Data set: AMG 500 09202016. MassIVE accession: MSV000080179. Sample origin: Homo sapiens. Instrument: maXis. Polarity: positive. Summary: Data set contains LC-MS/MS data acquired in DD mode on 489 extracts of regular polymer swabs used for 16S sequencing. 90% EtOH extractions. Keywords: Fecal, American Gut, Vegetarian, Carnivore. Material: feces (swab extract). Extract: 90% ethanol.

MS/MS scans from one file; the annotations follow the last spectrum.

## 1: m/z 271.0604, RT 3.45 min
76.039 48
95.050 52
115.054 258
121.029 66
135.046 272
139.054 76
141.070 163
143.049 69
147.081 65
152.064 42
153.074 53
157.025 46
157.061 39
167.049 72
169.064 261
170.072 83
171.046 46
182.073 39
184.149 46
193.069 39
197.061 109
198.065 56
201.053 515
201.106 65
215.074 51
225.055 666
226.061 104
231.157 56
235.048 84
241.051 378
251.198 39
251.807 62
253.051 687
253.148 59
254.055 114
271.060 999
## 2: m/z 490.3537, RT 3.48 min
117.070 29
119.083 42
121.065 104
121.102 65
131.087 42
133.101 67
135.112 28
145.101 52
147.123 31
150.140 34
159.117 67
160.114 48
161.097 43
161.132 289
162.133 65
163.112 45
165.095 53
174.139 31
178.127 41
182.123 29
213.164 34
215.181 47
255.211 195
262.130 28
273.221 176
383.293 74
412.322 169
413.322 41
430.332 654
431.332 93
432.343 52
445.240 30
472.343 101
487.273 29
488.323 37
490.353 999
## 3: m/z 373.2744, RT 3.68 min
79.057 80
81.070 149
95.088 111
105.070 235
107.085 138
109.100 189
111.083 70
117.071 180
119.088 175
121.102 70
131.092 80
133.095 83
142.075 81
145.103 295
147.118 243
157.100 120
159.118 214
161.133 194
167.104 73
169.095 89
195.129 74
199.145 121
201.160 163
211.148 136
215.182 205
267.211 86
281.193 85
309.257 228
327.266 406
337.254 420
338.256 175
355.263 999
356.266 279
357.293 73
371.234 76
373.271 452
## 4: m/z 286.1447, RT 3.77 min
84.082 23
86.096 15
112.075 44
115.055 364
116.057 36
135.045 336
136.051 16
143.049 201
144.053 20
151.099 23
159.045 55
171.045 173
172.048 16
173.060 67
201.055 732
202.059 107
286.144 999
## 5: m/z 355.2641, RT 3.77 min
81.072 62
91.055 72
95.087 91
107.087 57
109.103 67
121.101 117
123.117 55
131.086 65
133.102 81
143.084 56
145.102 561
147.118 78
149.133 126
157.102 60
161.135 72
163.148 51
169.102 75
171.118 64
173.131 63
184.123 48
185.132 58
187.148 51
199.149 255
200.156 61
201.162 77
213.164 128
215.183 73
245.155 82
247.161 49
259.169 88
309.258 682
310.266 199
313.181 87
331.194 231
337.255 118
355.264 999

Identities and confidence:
1 (271.0604): Ion formula C15H11O5+; adduct and structure open. Confidence 1.00.
Candidates for C15H10O5 [M+H]+, with the chance of each: 2'-Hydroxydaidzein, O=c1c(-c2ccc(O)cc2O)coc2cc(O)ccc12, p=0.10 | O=C1c2cc(CO)ccc2C(=O)c2c(O)cc(O)cc21 (in silico), p=0.03 | other, p=0.87
Fragment ions: m/z 271.060 precursor | m/z 253.051 C15H9O4+ (loss of H2O) | m/z 241.051 C14H9O4+ (loss of CH2O) | m/z 225.055 C14H9O3+ (loss of CH2O2) | m/z 197.061 C13H9O2+ (loss of C2H2O3) | m/z 167.049 C12H7O+ | m/z 143.049 C10H7O+ | m/z 141.070 C11H9+ | m/z 139.054 C11H7+ | m/z 121.029 C7H5O2+ | m/z 115.054 C9H7+
2 (490.3537): Ion formula C29H48NO5+; adduct and structure open. Likely class: Steroids and steroid derivatives. Confidence 1.00.
Fragment ions: m/z 490.353 precursor | m/z 472.343 C29H46NO4+ (loss of H2O) | m/z 430.332 C27H44NO3+ (loss of C2H4O2) | m/z 412.322 C27H42NO2+ (loss of C2H6O3) | m/z 273.221 C19H29O+ | m/z 255.211 C19H27+ | m/z 215.181 C16H23+ | m/z 213.164 C16H21+ | m/z 163.112 C11H15O+ | m/z 161.132 C12H17+ | m/z 161.097 C11H13O+ | m/z 159.117 C12H15+ | m/z 145.101 C11H13+ | m/z 133.101 C10H13+ | m/z 121.102 C9H13+ | m/z 121.065 C8H9O+ | m/z 117.070 C9H9+
3 (373.2744): Ion formula C24H37O3+; adduct and structure open.
Fragment ions: m/z 373.271 precursor | m/z 355.263 C24H35O2+ (loss of H2O) | m/z 337.254 C24H33O+ (loss of 2 H2O) | m/z 309.257 C23H33+ (loss of CH2O2 + H2O) | m/z 267.211 C20H27+ | m/z 211.148 C16H19+ | m/z 161.133 C12H17+ | m/z 159.118 C12H15+ | m/z 147.118 C11H15+ | m/z 121.102 C9H13+ | m/z 107.085 C8H11+ | m/z 105.070 C8H9+ | m/z 81.070 C6H9+
4 (286.1447): Putatively Piperine (C17H19NO3, [M+H]+): O=C(C=CC=Cc1ccc2c(c1)OCO2)N1CCCCC1 No standard was run, so an isomer is possible.
Fragment ions: m/z 286.144 precursor | m/z 201.055 C12H9O3+ (piece *C(=O)C=CC=Cc1ccc2c(c1)OCO2) | m/z 173.060 C11H9O2+ (piece *C=CC=Cc1ccc2c(c1)OCO2) | m/z 171.045 C11H7O2+ | m/z 159.045 C10H7O2+ | m/z 143.049 C10H7O+ | m/z 135.045 C8H7O2+ | m/z 115.055 C9H7+ | m/z 112.075 C6H10NO+ (piece *C(=O)N1CCCCC1) | m/z 86.096 C5H12N+ (piece *N1CCCCC1) | m/z 84.082 C5H10N+ tetrahydropyridinium (piperidine type)
5 (355.2641): Ion formula C24H35O2+; adduct and structure open. Likely class: Steroids and steroid derivatives. Confidence 1.00.
Fragment ions: m/z 355.264 precursor | m/z 337.255 C24H33O+ (loss of H2O) | m/z 310.266 C23H34+• | m/z 309.258 C23H33+ (loss of CH2O2) | m/z 259.169 C17H23O2+ (loss of C7H12) | m/z 245.155 C16H21O2+ | m/z 213.164 C16H21+ | m/z 199.149 C15H19+ | m/z 171.118 C13H15+ | m/z 169.102 C13H13+ | m/z 163.148 C12H19+ | m/z 157.102 C12H13+ | m/z 149.133 C11H17+ | m/z 145.102 C11H13+ | m/z 133.102 C10H13+ | m/z 131.086 C10H11+ | m/z 123.117 C9H15+ | m/z 121.101 C9H13+ | m/z 95.087 C7H11+ | m/z 91.055 C7H7+
